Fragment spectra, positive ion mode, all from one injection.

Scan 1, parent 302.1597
225.1121   999 [C12H17O4+ (loss of C2H7NO2)] | 207.1016   858 [C12H15O3+ (loss of C2H9NO3)] | 179.1066   717 [C11H15O2+ (loss of C3H9NO4)] | 175.0753   593 [C11H11O2+ (loss of C3H13NO4)] | 147.0804   316 [C10H11O+ (loss of C4H13NO5)] | 165.0910   255 [C10H13O2+ (loss of C4H11NO4)] | 235.0965   208 [C13H15O4+ (loss of CH9NO2)] | 253.1070   136 [C13H17O5+ (loss of CH7NO)] | 193.0859   131 [C11H13O3+ (loss of C3H11NO3)] | 285.1332   112 [C14H21O6+ (loss of NH3)] | 105.0698   95 [C8H9+ (loss of C6H15NO6)] | 267.1227   92 [C14H19O5+ (loss of H2O + NH3)] | 270.1318   79 | 221.0809   67 [C12H13O4+ (loss of C2H11NO2)] | 217.0861   55 [C13H13O3+ (loss of CH11NO3)] | 119.0855   50 [C9H11+ (loss of C5H13NO6)] | 189.0910   40 | 133.0646   35 | 239.0912   31 | 203.0701   31 | 271.1174   27 | 151.0753   25
ID: Ion C14H24NO6+, likely [M+NH4]+ of C14H20O6; structure open. Elutes at 5.8 min.

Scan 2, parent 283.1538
187.1117   999 [C13H15O+ (loss of C2H8O4)] | 233.1173   553 [C14H17O3+ (loss of CH6O2)] | 159.0805   438 | 191.1066   390 [C12H15O2+ (loss of C3H8O3)] | 247.1328   316 [C15H19O3+ (loss of 2 H2O)] | 173.0961   288 [C12H13O+ (loss of C3H10O4)] | 143.0855   243 [C11H11+ (loss of C4H12O5)] | 215.1067   210 [C14H15O2+ (loss of CH8O3)] | 205.1222   154 [C13H17O2+ (loss of C2H6O3)] | 145.1012   143 [C11H13+ (loss of C4H10O5)] | 169.1010   118 [C13H13+ (loss of C2H10O5)] | 205.0860   106 [C12H13O3+ (loss of C3H10O2)] | 187.0762   98 [C12H11O2+ (loss of C3H12O3)] | 131.0856   92 [C10H11+ (loss of C5H12O5)] | 265.1435   84 [C15H21O4+ (loss of H2O)] | 105.0699   81 [C8H9+ (loss of C7H14O5)] | 177.0909   73 [C11H13O2+ (loss of C4H10O3)] | 159.1166   70 [C12H15+ (loss of C3H8O5)] | 223.0969   65 [C12H15O4+ (loss of C3H8O)] | 145.0648   64 [C10H9O+ (loss of C5H14O4)] | 219.1376   59 [C14H19O2+ (loss of CH2O2 + H2O)] | 149.0961   57 [C10H13O+ (loss of C5H10O4)]
ID: Ion C15H23O5+, likely [M+H]+ of C15H22O5; structure open. Elutes at 5.8 min.

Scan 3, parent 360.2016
261.1122   999 [C15H17O4+ (loss of C2H13NO3)] | 275.1277   925 [C16H19O4+ (loss of CH11NO3)] | 243.1017   856 [C15H15O3+ (loss of C2H15NO4)] | 215.1068   729 [C14H15O2+ (loss of C3H15NO5)] | 233.1173   648 [C14H17O3+ (loss of C3H13NO4)] | 293.1380   586 [C16H21O5+ (loss of CH9NO2)] | 247.1329   524 [C15H19O3+ (loss of C2H11NO4)] | 173.0961   318 [C12H13O+ (loss of C5H17NO6)] | 201.0910   314 | 225.0912   306 | 307.1536   289 [C17H23O5+ (loss of 2 H2O + NH3)] | 325.1646   288 [C17H25O6+ (loss of H2O + NH3)] | 197.0962   216 [C14H13O+ (loss of C3H17NO6)] | 187.1116   203 [C13H15O+ (loss of C4H15NO6)] | 265.1434   176 [C15H21O4+ (loss of C2H9NO3)] | 279.1230   161 [C15H19O5+ (loss of C2H11NO2)] | 219.1019   119 | 265.1073   118 [C14H17O5+ (loss of C3H13NO2)] | 205.1222   117 | 183.0805   112 [C13H11O+ (loss of C4H19NO6)] | 325.1279   109 | 257.1172   103 [C16H17O3+ (loss of CH13NO4)]
ID: Ion C17H30NO7+, likely [M+NH4]+ of C17H26O7; structure open. Elutes at 5.8 min.

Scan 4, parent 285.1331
193.0860   999 [C11H13O3+ (loss of C3H8O3)] | 207.1016   991 [C12H15O3+ (loss of C2H6O3)] | 225.1120   956 [C12H17O4+ (loss of C2H4O2)] | 147.0804   934 [C10H11O+ (loss of C4H10O5)] | 179.1065   896 [C11H15O2+ (loss of C3H6O4)] | 175.0754   875 [C11H11O2+ (loss of C3H10O4)] | 189.0910   870 [C12H13O2+ (loss of C2H8O4)] | 179.0704   858 [C10H11O3+ (loss of C4H10O3)] | 165.0911   764 [C10H13O2+ (loss of C4H8O4)] | 253.1070   715 [C13H17O5+ (loss of CH4O)] | 105.0699   433 [C8H9+ (loss of C6H12O6)] | 221.1169   415 [C13H17O3+ (loss of CH2O2 + H2O)] | 221.0814   404 [C12H13O4+ (loss of C2H8O2)] | 235.0970   385 [C13H15O4+ (loss of CH6O2)] | 161.0963   375 [C11H13O+ (loss of C3H8O5)] | 133.0648   373 [C9H9O+ (loss of C5H12O5)] | 119.0855   313 [C9H11+ (loss of C5H10O6)] | 217.0861   300 [C13H13O3+ (loss of CH8O3)] | 151.0754   234 [C9H11O2+ (loss of C5H10O4)] | 239.0910   204 [C12H15O5+ (loss of C2H6O)] | 193.1228   171 [C12H17O2+ (loss of C2H4O4)] | 249.1122   162 [C14H17O4+ (loss of 2 H2O)]
ID: Ion C14H21O6+, likely [M+H]+ of C14H20O6; structure open. Elutes at 5.8 min.

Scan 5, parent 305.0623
257.0591   999 [C10H13N2O4S+ (loss of CH4S)] | 140.0165   255 [C6H6NOS+ (loss of C5H11NO3S)] | 144.0656   203 [C6H10NO3+ (loss of C5H7NOS2)] | 273.1238   200 | 112.0393   147 [C5H6NO2+ (loss of C6H11NO2S2)] | 142.0322   103 [C6H8NOS+ (loss of C5H9NO3S)] | 211.0719   86 [C9H11N2O4+ (loss of C2H6S2)] | 188.0198   75 [C7H10NOS2+ (loss of C4H7NO3)] | 237.1120   70 | 177.0912   69 | 156.0654   66 [C7H10NO3+ (loss of C4H7NOS2)] | 84.0456   65 | 213.0910   64 | 185.0961   62 | 168.0115   55 [C7H6NO2S+ (loss of C4H11NO2S)] | 245.1198   51 | 171.0810   50 | 109.0524   48 | 171.1169   46 | 287.1316   45 | 287.1620   45 | 199.1113   44
ID: The ion is C11H17N2O4S2+. Elutes at 5.8 min.

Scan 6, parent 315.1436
265.1070   999 [C14H17O5+ (loss of CH6O2)] | 205.0859   556 [C12H13O3+ (loss of C3H10O4)] | 247.0964   527 [C14H15O4+ (loss of CH8O3)] | 187.0753   487 [C12H11O2+ (loss of C3H12O5)] | 233.0809   470 [C13H13O4+ (loss of C2H10O3)] | 219.1015   465 [C13H15O3+ (loss of C2H8O4)] | 151.0753   394 [C9H11O2+ (loss of C6H12O5)] | 177.0909   360 [C11H13O2+ (loss of C4H10O5)] | 159.0804   357 [C11H11O+ (loss of C4H12O6)] | 237.1120   336 [C13H17O4+ (loss of C2H6O3)] | 191.1065   253 [C12H15O2+ (loss of C3H8O5)] | 223.0965   246 [C12H15O4+ (loss of C3H8O3)] | 215.0702   228 [C13H11O3+ (loss of C2H12O4)] | 163.0753   193 [C10H11O2+ (loss of C5H12O5)] | 189.0908   171 [C12H13O2+ (loss of C3H10O5)] | 195.1016   164 [C11H15O3+ (loss of C4H8O4)] | 191.0703   162 | 145.0647   161 [C10H9O+ (loss of C5H14O6)] | 105.0698   149 [C8H9+] | 251.0913   145 [C13H15O5+ (loss of C2H8O2)] | 131.0855   140 [C10H11+ (loss of C5H12O7)] | 221.0809   121 [C12H13O4+ (loss of C3H10O3)]
ID: The ion is C15H23O7+. Elutes at 5.8 min.

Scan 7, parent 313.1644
203.1066   999 [C13H15O2+ (loss of C3H10O4)] | 231.1016   792 [C14H15O3+ (loss of C2H10O3)] | 263.1278   583 [C15H19O4+ (loss of CH6O2)] | 189.0909   302 | 185.0961   255 [C13H13O+ (loss of C3H12O5)] | 249.1122   243 [C14H17O4+ (loss of C2H8O2)] | 235.1328   236 [C14H19O3+ (loss of C2H6O3)] | 221.1172   221 [C13H17O3+ (loss of C3H8O3)] | 161.0960   162 [C11H13O+ (loss of C5H12O5)] | 157.1012   128 [C12H13+ (loss of C4H12O6)] | 143.0855   125 [C11H11+ (loss of C5H14O6)] | 217.1224   115 [C14H17O2+ (loss of C2H8O4)] | 213.0911   112 [C14H13O2+ (loss of C2H12O4)] | 133.0647   110 [C9H9O+ (loss of C7H16O5)] | 175.1116   107 [C12H15O+ (loss of C4H10O5)] | 171.0803   88 [C12H11O+ (loss of C4H14O5)] | 175.0755   85 | 245.1170   84 [C15H17O3+ (loss of CH8O3)] | 203.0714   81 | 147.0803   74 [C10H11O+ (loss of C6H14O5)] | 193.1223   71 [C12H17O2+ (loss of C4H8O4)] | 277.1436   70 [C16H21O4+ (loss of 2 H2O)]
ID: Ion C16H25O6+, likely [M+H]+ of C16H24O6; structure open. Elutes at 5.8 min.

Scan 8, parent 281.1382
203.1066   999 [C13H15O2+ (loss of C2H6O3)] | 231.1017   755 [C14H15O3+ (loss of CH6O2)] | 263.1276   685 [C15H19O4+ (loss of H2O)] | 189.0908   515 [C12H13O2+ (loss of C3H8O3)] | 281.1390   472 [precursor] | 249.1118   404 [C14H17O4+ (loss of CH4O)] | 221.1165   399 [C13H17O3+ (loss of C2H4O2)] | 161.0962   395 [C11H13O+ (loss of C4H8O4)] | 197.0807   380 [C10H13O4+ (loss of C5H8O)] | 175.1117   350 [C12H15O+ (loss of C3H6O4)] | 235.1324   348 [C14H19O3+ (loss of CH2O2)] | 179.0702   301 [C10H11O3+ (loss of C5H10O2)] | 185.0962   279 [C13H13O+ (loss of C2H8O4)] | 147.0803   274 [C10H11O+ (loss of C5H10O4)] | 175.0755   266 [C11H11O2+ (loss of C4H10O3)] | 157.1012   253 [C12H13+ (loss of C3H8O5)] | 217.1219   249 [C14H17O2+ (loss of CH2O2 + H2O)] | 207.1008   212 [C12H15O3+ (loss of C3H6O2)] | 151.0753   203 [C9H11O2+ (loss of C6H10O3)] | 143.0855   200 [C11H11+ (loss of C4H10O5)] | 171.0801   198 [C12H11O+ (loss of C3H10O4)] | 217.0869   196 [C13H13O3+ (loss of C2H8O2)]
ID: The ion is C15H21O5+. Elutes at 5.9 min.

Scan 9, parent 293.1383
293.1399   999 [precursor] | 201.0908   517 [C13H13O2+ (loss of C3H8O3)] | 233.1167   504 [C14H17O3+ (loss of C2H4O2)] | 173.0961   453 [C12H13O+ (loss of C4H8O4)] | 215.1065   430 [C14H15O2+ (loss of C2H6O3)] | 261.1114   417 [C15H17O4+ (loss of CH4O)] | 159.0804   410 [C11H11O+ (loss of C5H10O4)] | 275.1313   356 | 187.1114   316 [C13H15O+ (loss of C3H6O4)] | 247.1323   310 [C15H19O3+ (loss of CH2O2)] | 229.0863   293 [C14H13O3+ (loss of C2H8O2)] | 219.1015   257 [C13H15O3+ (loss of C3H6O2)] | 229.1216   248 [C15H17O2+ (loss of CH2O2 + H2O)] | 187.0757   240 [C12H11O2+ (loss of C4H10O3)] | 243.1007   212 [C15H15O3+ (loss of CH6O2)] | 145.1013   210 [C11H13+ (loss of C5H8O5)] | 159.1168   192 [C12H15+ (loss of C4H6O5)] | 155.0855   185 [C12H11+ (loss of C4H10O5)] | 257.1166   181 [C16H17O3+ (loss of 2 H2O)] | 201.1270   169 [C14H17O+ (loss of C2H4O4)] | 131.0856   165 [C10H11+ (loss of C6H10O5)] | 245.1292   164
ID: The ion is C16H21O5+. Elutes at 5.9 min.

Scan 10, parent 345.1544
217.0861   999 [C13H13O3+ (loss of C3H12O5)] | 189.0910   890 [C12H13O2+ (loss of C4H12O6)] | 277.1074   619 [C15H17O5+ (loss of CH8O3)] | 249.1123   451 [C14H17O4+ (loss of C2H8O4)] | 245.0810   450 [C14H13O4+ (loss of C2H12O4)] | 221.1170   435 [C13H17O3+ (loss of C3H8O5)] | 203.1066   430 [C13H15O2+ (loss of C3H10O6)] | 171.0804   412 [C12H11O+ (loss of C4H14O7)] | 295.1181   381 [C15H19O6+ (loss of CH6O2)] | 231.1016   379 [C14H15O3+ (loss of C2H10O5)] | 235.0966   376 [C13H15O4+ (loss of C3H10O4)] | 263.1279   372 [C15H19O4+ (loss of CH6O4)] | 263.0916   337 [C14H15O5+ (loss of C2H10O3)] | 175.0753   299 [C11H11O2+ (loss of C5H14O6)] | 161.0961   276 [C11H13O+ (loss of C5H12O7)] | 203.0701   262 | 147.0805   221 [C10H11O+ (loss of C6H14O7)] | 185.0962   214 [C13H13O+ (loss of C3H12O7)] | 199.0756   190 [C13H11O2+ (loss of C3H14O6)] | 217.1201   173 | 207.1014   165 [C12H15O3+ (loss of C4H10O5)] | 277.1426   139
ID: Ion C16H25O8+, likely [M+H]+ of C16H24O8; structure open. Elutes at 5.9 min.

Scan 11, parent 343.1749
275.1278   999 [C16H19O4+ (loss of CH8O3)] | 215.1068   872 [C14H15O2+ (loss of C3H12O5)] | 247.1329   828 [C15H19O3+ (loss of C2H8O4)] | 243.1019   657 [C15H15O3+ (loss of C2H12O4)] | 261.1123   646 [C15H17O4+ (loss of C2H10O3)] | 293.1379   632 [C16H21O5+ (loss of CH6O2)] | 229.1224   596 [C15H17O2+ (loss of C2H10O5)] | 233.1176   573 [C14H17O3+ (loss of C3H10O4)] | 201.0911   467 | 173.0963   458 [C12H13O+ (loss of C5H14O6)] | 187.1116   431 [C13H15O+ (loss of C4H12O6)] | 169.1011   387 [C13H13+ (loss of C4H14O7)] | 311.1363   372 | 307.1543   330 [C17H23O5+ (loss of 2 H2O)] | 219.1021   298 | 211.1118   279 [C15H15O+ (loss of C2H12O6)] | 197.0960   267 [C14H13O+ (loss of C3H14O6)] | 159.0806   267 [C11H11O+ (loss of C6H16O6)] | 205.1226   239 [C13H17O2+ (loss of C4H10O5)] | 133.0650   232 [C9H9O+] | 257.1170   221 [C16H17O3+ (loss of CH10O4)] | 225.0914   210 [C15H13O2+ (loss of C2H14O5)]
ID: Ion C17H27O7+, likely [M+H]+ of C17H26O7; structure open. Elutes at 5.9 min.

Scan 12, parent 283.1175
223.0965   999 [C12H15O4+ (loss of C2H4O2)] | 151.0753   746 [C9H11O2+ (loss of C5H8O4)] | 159.0804   535 [C11H11O+ (loss of C3H8O5)] | 105.0699   523 [C8H9+ (loss of C6H10O6)] | 247.0964   514 [C14H15O4+ (loss of 2 H2O)] | 177.0909   486 [C11H13O2+ (loss of C3H6O4)] | 205.0859   485 [C12H13O3+ (loss of C2H6O3)] | 251.0913   476 [C13H15O5+ (loss of CH4O)] | 191.1065   434 [C12H15O2+ (loss of C2H4O4)] | 163.0753   356 [C10H11O2+ (loss of C4H8O4)] | 191.0702   342 [C11H11O3+ (loss of C3H8O3)] | 187.0753   335 [C12H11O2+ (loss of C2H8O4)] | 219.1012   326 [C13H15O3+ (loss of CH2O2 + H2O)] | 177.0547   314 [C10H9O3+ (loss of C4H10O3)] | 269.1019   313 [C13H17O6+ (loss of CH2)] | 219.0657   303 [C12H11O4+ (loss of C2H8O2)] | 131.0854   294 [C10H11+ (loss of C4H8O6)] | 149.0597   262 [C9H9O2+ (loss of C5H10O4)] | 265.1071   224 [C14H17O5+ (loss of H2O)] | 209.0808   223 [C11H13O4+ (loss of C3H6O2)] | 233.0809   221 [C13H13O4+ (loss of CH6O2)] | 117.0698   200 [C9H9+ (loss of C5H10O6)]
ID: The ion is C14H19O6+. Elutes at 5.9 min.

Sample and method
Source given for the study: environmental samples
Instrument: Q Exactive
Preparation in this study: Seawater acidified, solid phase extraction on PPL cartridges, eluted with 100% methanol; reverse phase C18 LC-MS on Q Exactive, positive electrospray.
Extract: solid phase extraction (PPL), methanol
Method: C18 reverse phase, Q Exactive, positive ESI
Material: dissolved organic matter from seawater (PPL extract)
Data set: Lab ETNP 2017 and 2018
Accession: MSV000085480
